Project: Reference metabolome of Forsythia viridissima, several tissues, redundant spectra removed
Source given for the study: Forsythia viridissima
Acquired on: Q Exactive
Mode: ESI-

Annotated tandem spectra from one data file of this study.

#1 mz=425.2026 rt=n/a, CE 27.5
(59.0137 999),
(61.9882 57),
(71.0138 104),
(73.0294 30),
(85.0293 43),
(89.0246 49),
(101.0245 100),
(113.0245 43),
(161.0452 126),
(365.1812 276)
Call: The ion is C18H33O11-.
Peak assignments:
- 59.0137 C2H3O2-
- 71.0138 C3H3O2-
- 85.0293 C4H5O2-
- 89.0246 C3H5O3-
- 101.0245 C4H5O3-
- 113.0245 C5H5O3-
- 161.0452 C6H9O5-

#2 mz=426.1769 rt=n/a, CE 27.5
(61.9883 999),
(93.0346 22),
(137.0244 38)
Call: The ion is C20H28NO9-.

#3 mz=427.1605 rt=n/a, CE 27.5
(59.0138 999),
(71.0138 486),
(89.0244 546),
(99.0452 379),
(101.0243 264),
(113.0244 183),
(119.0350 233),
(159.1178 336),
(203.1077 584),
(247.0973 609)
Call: Ion C20H27O10-, likely [M-H]- of C20H28O10; structure open.
Peak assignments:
- 59.0138 C2H3O2-
- 71.0138 C3H3O2-
- 89.0244 C3H5O3-
- 99.0452 C5H7O2-
- 101.0243 C4H5O3-
- 113.0244 C5H5O3-
- 119.0350 C4H7O4-
- 159.1178 C12H15-
- 203.1077 C13H15O2-
- 247.0973 C14H15O4-

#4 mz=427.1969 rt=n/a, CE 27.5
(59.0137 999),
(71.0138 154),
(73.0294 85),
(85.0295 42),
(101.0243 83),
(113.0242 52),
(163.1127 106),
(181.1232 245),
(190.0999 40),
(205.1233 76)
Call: Ion C21H31O9-, likely [M-H]- of C21H32O9; structure open.
Peak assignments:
- 59.0137 C2H3O2-
- 71.0138 C3H3O2-
- 73.0294 C3H5O2-
- 85.0295 C4H5O2-
- 101.0243 C4H5O3-
- 113.0242 C5H5O3-
- 163.1127 C11H15O-
- 181.1232 C11H17O2-
- 205.1233 C13H17O2-

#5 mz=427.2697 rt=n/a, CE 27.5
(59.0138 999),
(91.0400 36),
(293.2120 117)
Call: The ion is C23H39O7-.
Peak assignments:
- 59.0138 C2H3O2-
- 293.2120 C18H29O3-

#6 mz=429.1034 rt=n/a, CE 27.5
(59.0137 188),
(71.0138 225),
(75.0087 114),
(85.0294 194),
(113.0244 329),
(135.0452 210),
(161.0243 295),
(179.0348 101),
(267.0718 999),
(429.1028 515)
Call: The ion is C18H21O12-. Class: Organooxygen compounds.
Peak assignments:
- 59.0137 C2H3O2-
- 71.0138 C3H3O2-
- 75.0087 C2H3O3-
- 85.0294 C4H5O2-
- 113.0244 C5H5O3-
- 135.0452 C8H7O2-
- 161.0243 C9H5O3-
- 179.0348 C9H7O4-
- 267.0718 C9H15O9-
- 429.1028 C18H21O12- precursor

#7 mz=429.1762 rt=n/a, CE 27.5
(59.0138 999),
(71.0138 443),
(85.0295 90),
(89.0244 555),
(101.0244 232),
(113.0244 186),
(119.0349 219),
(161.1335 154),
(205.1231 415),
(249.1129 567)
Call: Ion C20H29O10-, likely [M-H]- of C20H30O10; structure open.
Peak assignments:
- 59.0138 C2H3O2-
- 71.0138 C3H3O2-
- 85.0295 C4H5O2-
- 89.0244 C3H5O3-
- 101.0244 C4H5O3-
- 113.0244 C5H5O3-
- 119.0349 C4H7O4-
- 161.1335 C12H17-
- 205.1231 C13H17O2-
- 249.1129 C14H17O4-
Chance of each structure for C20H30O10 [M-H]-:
- CC(C=CC(=O)O)=CC=CCC(OC1OC(CO)C(O)C(O)C1O)C(C)CC(=O)O (0.40)
- other (0.60)

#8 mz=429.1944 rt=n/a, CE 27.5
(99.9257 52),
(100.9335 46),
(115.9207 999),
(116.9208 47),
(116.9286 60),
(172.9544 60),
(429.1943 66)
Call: Unassigned.

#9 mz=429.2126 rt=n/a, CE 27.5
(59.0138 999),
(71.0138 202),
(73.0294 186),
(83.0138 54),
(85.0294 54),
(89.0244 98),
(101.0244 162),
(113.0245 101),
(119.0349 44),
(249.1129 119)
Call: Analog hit: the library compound | CC(=CCC(COC1OC(CO)C(O)C(O)C1O)C(C)C(=O)O)CC1CC(C)C(=O)O1 | [M-H]- | delta -15.9949 | -O. Ion C21H33O9-, neutral C21H34O9. Likely change: one oxygen fewer (a deoxy form). Treat the relationship as a lead only.
Peak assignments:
- 59.0138 C2H3O2-
- 71.0138 C3H3O2-
- 73.0294 C3H5O2-
- 83.0138 C4H3O2-
- 85.0294 C4H5O2-
- 89.0244 C3H5O3-
- 101.0244 C4H5O3-
- 113.0245 C5H5O3-
- 119.0349 C4H7O4-

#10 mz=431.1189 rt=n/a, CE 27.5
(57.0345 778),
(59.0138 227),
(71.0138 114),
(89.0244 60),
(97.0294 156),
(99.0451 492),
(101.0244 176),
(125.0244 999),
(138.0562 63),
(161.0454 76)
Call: Neutral formula C18H24O12 ([M-H]-); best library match Licoagroside B, SMILES Cc1occc(=O)c1OC1OC(COC(=O)CC(C)(O)CC(=O)O)C(O)C(O)C1O. Regioisomers cannot be ruled out by MS2.
Peak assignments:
- 57.0345 C3H5O-
- 59.0138 C2H3O2-
- 71.0138 C3H3O2-
- 97.0294 C5H5O2-
- 99.0451 C5H7O2-
- 101.0244 C4H5O3-
- 125.0244 C6H5O3-
- 161.0454 C6H9O5-

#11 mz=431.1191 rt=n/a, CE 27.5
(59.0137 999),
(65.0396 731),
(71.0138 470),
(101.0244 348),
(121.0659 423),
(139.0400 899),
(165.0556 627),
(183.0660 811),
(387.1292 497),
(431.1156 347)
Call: The ion is C18H23O12-.
Peak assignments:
- 59.0137 C2H3O2-
- 65.0396 C5H5-
- 71.0138 C3H3O2-
- 101.0244 C4H5O3-
- 121.0659 C8H9O-
- 139.0400 C7H7O3-
- 165.0556 C9H9O3-
- 183.0660 C9H11O4-
- 431.1156 C18H23O12- precursor

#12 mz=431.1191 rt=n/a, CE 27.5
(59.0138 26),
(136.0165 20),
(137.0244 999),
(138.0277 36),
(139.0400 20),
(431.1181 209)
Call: Ion C18H23O12-, likely [M-H]- of C18H24O12; structure open.
Peak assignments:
- 137.0244 C7H5O3-
- 431.1181 C18H23O12- precursor
Chance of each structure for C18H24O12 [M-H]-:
- O=C(OC1OC(COC2OCC(O)C(O)C2O)C(O)C(O)C1O)c1ccc(O)cc1 (in silico) (0.06)
- O=C(O)c1ccc(OC2OC(COC3OCC(O)(CO)C3O)C(O)C(O)C2O)cc1 (0.04)
- Apiosylglucosyl 4-hydroxybenzoate, O=C(OC1OC(COC2OCC(O)(CO)C2O)C(O)C(O)C1O)c1ccc(O)cc1 (0.04)
- O=C(O)c1ccc(OC2OC(COC3OCC(O)C(O)C3O)C(O)C(O)C2O)cc1 (in silico) (0.03)
- other (0.83)

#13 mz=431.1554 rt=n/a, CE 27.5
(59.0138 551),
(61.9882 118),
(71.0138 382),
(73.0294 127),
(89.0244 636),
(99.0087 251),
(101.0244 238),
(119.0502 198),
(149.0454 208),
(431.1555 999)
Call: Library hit: osmanthuside H; C19H28O11; [M-H]-; OCC1(O)COC(OCC2OC(OCCc3ccc(O)cc3)C(O)C(O)C2O)C1O. Alternative with the same formula: Darendoside A (OCC1OC(OCCc2ccc(O)cc2)C(OC2OCC(O)(CO)C2O)C(O)C1O).
Peak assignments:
- 59.0138 C2H3O2-
- 71.0138 C3H3O2-
- 73.0294 C3H5O2-
- 89.0244 C3H5O3-
- 99.0087 C4H3O3-
- 101.0244 C4H5O3-
- 119.0502 C8H7O-
- 149.0454 C5H9O5-
- 431.1555 C19H27O11- precursor

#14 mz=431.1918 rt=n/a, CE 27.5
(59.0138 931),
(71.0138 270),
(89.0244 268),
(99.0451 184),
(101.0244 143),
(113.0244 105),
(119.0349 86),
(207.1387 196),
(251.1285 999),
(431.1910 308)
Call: Ion C20H31O10-, likely [M-H]- of C20H32O10; structure open.
Peak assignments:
- 59.0138 C2H3O2-
- 71.0138 C3H3O2-
- 89.0244 C3H5O3-
- 99.0451 C5H7O2-
- 101.0244 C4H5O3-
- 113.0244 C5H5O3-
- 119.0349 C4H7O4-
- 207.1387 C13H19O2-
- 251.1285 C14H19O4-
- 431.1910 C20H31O10- precursor

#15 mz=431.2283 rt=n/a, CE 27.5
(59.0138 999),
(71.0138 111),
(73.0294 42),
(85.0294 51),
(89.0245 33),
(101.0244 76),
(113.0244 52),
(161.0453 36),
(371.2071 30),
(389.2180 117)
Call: The ion is C21H35O9-.
Peak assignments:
- 59.0138 C2H3O2-
- 71.0138 C3H3O2-
- 73.0294 C3H5O2-
- 85.0294 C4H5O2-
- 101.0244 C4H5O3-
- 113.0244 C5H5O3-
- 389.2180 C19H33O8- loss of C2H2O

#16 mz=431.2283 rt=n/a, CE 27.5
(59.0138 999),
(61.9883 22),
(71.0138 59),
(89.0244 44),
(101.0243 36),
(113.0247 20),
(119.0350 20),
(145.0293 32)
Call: The ion is C21H35O9-.
Peak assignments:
- 59.0138 C2H3O2-
- 71.0138 C3H3O2-
- 89.0244 C3H5O3-

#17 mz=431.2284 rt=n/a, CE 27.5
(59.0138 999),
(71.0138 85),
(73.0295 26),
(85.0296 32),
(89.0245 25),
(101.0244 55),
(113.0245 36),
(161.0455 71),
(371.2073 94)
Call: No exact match. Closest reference: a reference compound, CC(=O)C=CC1C(C)CC(OC2OC(CO)C(O)C(O)C2O)CC1(C)C ([M+HCOO]- 417.2130), shifted by +14.0157 (+CH2). Likely C20H34O7, observed as [M+HCOO]-. Most simply one more CH2 (methylated form or homolog), position undetermined.
Peak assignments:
- 59.0138 C2H3O2-
- 71.0138 C3H3O2-
- 73.0295 C3H5O2-
- 85.0296 C4H5O2-
- 89.0245 C3H5O3-
- 101.0244 C4H5O3-
- 113.0245 C5H5O3-
- 161.0455 C6H9O5-
- 371.2073 C19H31O7- loss of C2H4O2

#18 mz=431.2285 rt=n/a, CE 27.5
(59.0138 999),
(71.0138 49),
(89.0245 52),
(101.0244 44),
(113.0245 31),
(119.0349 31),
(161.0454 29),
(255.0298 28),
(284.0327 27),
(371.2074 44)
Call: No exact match. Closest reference: Megastigm-5-en-4-one 9-glucoside, CC1=C(CCC(C)OC2OC(CO)C(O)C(O)C2O)C(C)(C)CCC1=O ([M+HCOO]- 417.2130), shifted by +14.0157 (+CH2). Formula C20H34O7, [M+HCOO]-. Most simply one more CH2 (methylated form or homolog), position undetermined.
Peak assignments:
- 59.0138 C2H3O2-
- 71.0138 C3H3O2-
- 89.0245 C3H5O3-
- 101.0244 C4H5O3-
- 113.0245 C5H5O3-
- 119.0349 C4H7O4-
- 161.0454 C6H9O5-
- 371.2074 C19H31O7- loss of C2H4O2

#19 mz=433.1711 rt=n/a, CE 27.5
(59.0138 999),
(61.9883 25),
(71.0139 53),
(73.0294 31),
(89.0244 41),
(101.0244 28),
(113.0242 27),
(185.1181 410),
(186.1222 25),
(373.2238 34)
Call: The ion is C19H29O11-.
Peak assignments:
- 59.0138 C2H3O2-
- 71.0139 C3H3O2-
- 89.0244 C3H5O3-
- 185.1181 C10H17O3-

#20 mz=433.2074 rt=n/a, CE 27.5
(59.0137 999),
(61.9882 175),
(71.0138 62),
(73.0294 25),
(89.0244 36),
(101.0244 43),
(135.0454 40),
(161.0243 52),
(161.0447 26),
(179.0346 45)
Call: The ion is C20H33O10-.
Peak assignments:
- 59.0137 C2H3O2-
- 71.0138 C3H3O2-
- 101.0244 C4H5O3-
- 135.0454 C8H7O2-
- 161.0243 C9H5O3-
- 179.0346 C9H7O4-

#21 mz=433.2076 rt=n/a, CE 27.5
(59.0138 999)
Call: The ion is C20H33O10-.
Peak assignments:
- 59.0138 C2H3O2-

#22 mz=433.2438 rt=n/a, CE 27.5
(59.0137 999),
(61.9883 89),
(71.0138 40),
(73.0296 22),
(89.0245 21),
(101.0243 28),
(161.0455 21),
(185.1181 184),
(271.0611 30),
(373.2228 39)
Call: The ion is C21H37O9-.
Peak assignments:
- 59.0137 C2H3O2-
- 71.0138 C3H3O2-
- 185.1181 C10H17O3-

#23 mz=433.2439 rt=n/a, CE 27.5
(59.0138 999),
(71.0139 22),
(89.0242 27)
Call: The ion is C21H37O9-.
Peak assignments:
- 59.0138 C2H3O2-

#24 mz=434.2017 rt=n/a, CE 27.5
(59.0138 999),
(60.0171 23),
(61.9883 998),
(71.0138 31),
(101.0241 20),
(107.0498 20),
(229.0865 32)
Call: Unassigned.

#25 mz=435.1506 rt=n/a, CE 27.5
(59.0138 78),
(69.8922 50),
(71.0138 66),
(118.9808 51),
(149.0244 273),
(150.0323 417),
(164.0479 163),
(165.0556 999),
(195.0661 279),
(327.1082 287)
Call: The ion is C18H27O12-.
Peak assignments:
- 59.0138 C2H3O2-
- 71.0138 C3H3O2-
- 149.0244 C8H5O3-
- 150.0323 C8H6O3-•
- 164.0479 C9H8O3-•
- 165.0556 C9H9O3-
- 195.0661 C10H11O4-
- 327.1082 C15H19O8-

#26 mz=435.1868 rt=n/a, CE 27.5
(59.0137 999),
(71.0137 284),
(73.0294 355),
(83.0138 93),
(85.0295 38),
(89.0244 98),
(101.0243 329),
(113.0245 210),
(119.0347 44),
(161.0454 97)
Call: The ion is C19H31O11-.
Peak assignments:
- 59.0137 C2H3O2-
- 71.0137 C3H3O2-
- 73.0294 C3H5O2-
- 83.0138 C4H3O2-
- 89.0244 C3H5O3-
- 101.0243 C4H5O3-
- 113.0245 C5H5O3-
- 119.0347 C4H7O4-
- 161.0454 C6H9O5-

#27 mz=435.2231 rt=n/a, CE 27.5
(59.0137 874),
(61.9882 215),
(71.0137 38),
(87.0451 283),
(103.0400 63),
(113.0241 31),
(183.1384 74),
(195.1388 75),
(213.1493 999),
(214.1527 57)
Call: The ion is C20H35O10-.
Peak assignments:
- 59.0137 C2H3O2-
- 87.0451 C4H7O2-
- 103.0400 C4H7O3-
- 195.1388 C12H19O2-
- 213.1493 C12H21O3-

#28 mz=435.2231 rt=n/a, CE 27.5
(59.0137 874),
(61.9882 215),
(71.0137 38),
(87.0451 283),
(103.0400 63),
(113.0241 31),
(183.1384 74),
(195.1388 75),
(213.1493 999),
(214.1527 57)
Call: The ion is C20H35O10-. Class: Fatty Acyls.
Peak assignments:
- 59.0137 C2H3O2-
- 87.0451 C4H7O2-
- 103.0400 C4H7O3-
- 195.1388 C12H19O2-
- 213.1493 C12H21O3-

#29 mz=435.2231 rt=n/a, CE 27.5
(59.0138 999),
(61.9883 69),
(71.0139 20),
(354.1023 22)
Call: Unknown.

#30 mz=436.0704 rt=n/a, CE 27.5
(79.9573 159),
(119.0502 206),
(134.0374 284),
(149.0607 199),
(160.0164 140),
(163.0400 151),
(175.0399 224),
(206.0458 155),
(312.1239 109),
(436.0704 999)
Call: Ion C19H18NO9S-, likely [M-H]- of C19H19NO9S; structure open.
Peak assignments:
- 119.0502 C8H7O-
- 134.0374 C8H6O2-•
- 149.0607 C9H9O2-
- 163.0400 C9H7O3-
- 175.0399 C10H7O3-
- 206.0458 C10H8NO4-
- 312.1239 C18H18NO4-
- 436.0704 C19H18NO9S- precursor
Chance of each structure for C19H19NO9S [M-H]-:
- COc1cc(C=CC(=O)NC(Cc2ccc(OS(=O)(=O)O)cc2)C(=O)O)ccc1O (in silico) (0.13)
- COc1cc(C=CC(=O)NC(Cc2ccc(O)cc2)C(=O)O)ccc1OS(=O)(=O)O (in silico) (0.04)
- other (0.83)

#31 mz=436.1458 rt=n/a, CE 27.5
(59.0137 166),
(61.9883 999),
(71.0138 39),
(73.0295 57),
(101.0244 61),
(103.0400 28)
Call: The ion is best explained as C17H26NO12-.
Peak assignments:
- 59.0137 C2H3O2-
- 73.0295 C3H5O2-
- 101.0244 C4H5O3-

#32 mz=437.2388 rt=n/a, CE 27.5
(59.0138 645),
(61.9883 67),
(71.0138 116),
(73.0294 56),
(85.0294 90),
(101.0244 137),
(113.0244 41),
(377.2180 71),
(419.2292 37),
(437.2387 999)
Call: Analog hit: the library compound | CC(O)C=CC1C(C)C(OC2OC(CO)C(O)C(O)C2O)C(O)CC1(C)C | [M+CH3COO]- | delta -12.0000 | -C. That gives C18H34O8 ([M+CH3COO]-). The scaffold is a hypothesis.
Peak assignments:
- 59.0138 C2H3O2-
- 71.0138 C3H3O2-
- 73.0294 C3H5O2-
- 85.0294 C4H5O2-
- 101.0244 C4H5O3-
- 113.0244 C5H5O3-
- 377.2180 C18H33O8- loss of C2H4O2
- 437.2387 C20H37O10- precursor

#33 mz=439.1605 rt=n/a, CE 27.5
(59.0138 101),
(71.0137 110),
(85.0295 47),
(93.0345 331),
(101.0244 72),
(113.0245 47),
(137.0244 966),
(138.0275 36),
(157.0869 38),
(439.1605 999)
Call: Ion C21H27O10-, likely [M-H]- of C21H28O10; structure open.
Peak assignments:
- 59.0138 C2H3O2-
- 71.0137 C3H3O2-
- 85.0295 C4H5O2-
- 93.0345 C6H5O-
- 101.0244 C4H5O3-
- 113.0245 C5H5O3-
- 137.0244 C7H5O3-
- 439.1605 C21H27O10- precursor

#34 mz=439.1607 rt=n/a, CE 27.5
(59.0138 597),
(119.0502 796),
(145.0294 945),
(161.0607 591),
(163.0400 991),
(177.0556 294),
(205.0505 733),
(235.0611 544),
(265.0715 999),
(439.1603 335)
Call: The ion is C21H27O10-.
Peak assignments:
- 59.0138 C2H3O2-
- 119.0502 C8H7O-
- 145.0294 C9H5O2-
- 161.0607 C10H9O2-
- 163.0400 C9H7O3-
- 177.0556 C10H9O3-
- 205.0505 C11H9O4-
- 235.0611 C12H11O5-
- 265.0715 C13H13O6-
- 439.1603 C21H27O10- precursor

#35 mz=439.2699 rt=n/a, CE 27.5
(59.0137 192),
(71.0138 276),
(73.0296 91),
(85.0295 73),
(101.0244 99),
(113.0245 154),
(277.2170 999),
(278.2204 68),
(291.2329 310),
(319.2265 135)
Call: Ion C24H39O7-, likely [M-H]- of C24H40O7; structure open.
Peak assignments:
- 59.0137 C2H3O2-
- 71.0138 C3H3O2-
- 73.0296 C3H5O2-
- 85.0295 C4H5O2-
- 101.0244 C4H5O3-
- 113.0245 C5H5O3-
- 277.2170 C18H29O2-
- 291.2329 C19H31O2-

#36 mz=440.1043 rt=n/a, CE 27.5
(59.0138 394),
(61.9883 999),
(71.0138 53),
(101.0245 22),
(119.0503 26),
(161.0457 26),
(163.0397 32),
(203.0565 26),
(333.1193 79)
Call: Precursor ion composition C15H22NO14-; no structure assigned.
Peak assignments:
- 59.0138 C2H3O2-
- 71.0138 C3H3O2-
- 333.1193 C14H21O9-

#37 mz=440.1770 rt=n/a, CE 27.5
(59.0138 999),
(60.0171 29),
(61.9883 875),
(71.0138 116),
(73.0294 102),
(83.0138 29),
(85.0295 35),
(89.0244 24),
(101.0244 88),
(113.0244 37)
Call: Level 4: C17H30NO12-.
Peak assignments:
- 59.0138 C2H3O2-
- 71.0138 C3H3O2-
- 73.0294 C3H5O2-
- 101.0244 C4H5O3-

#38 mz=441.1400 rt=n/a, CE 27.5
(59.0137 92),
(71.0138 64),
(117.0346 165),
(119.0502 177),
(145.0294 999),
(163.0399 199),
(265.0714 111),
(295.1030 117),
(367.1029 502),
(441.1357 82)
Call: The ion is C20H25O11-.
Peak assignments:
- 59.0137 C2H3O2-
- 71.0138 C3H3O2-
- 117.0346 C8H5O-
- 119.0502 C8H7O-
- 145.0294 C9H5O2-
- 163.0399 C9H7O3-
- 265.0714 C13H13O6-
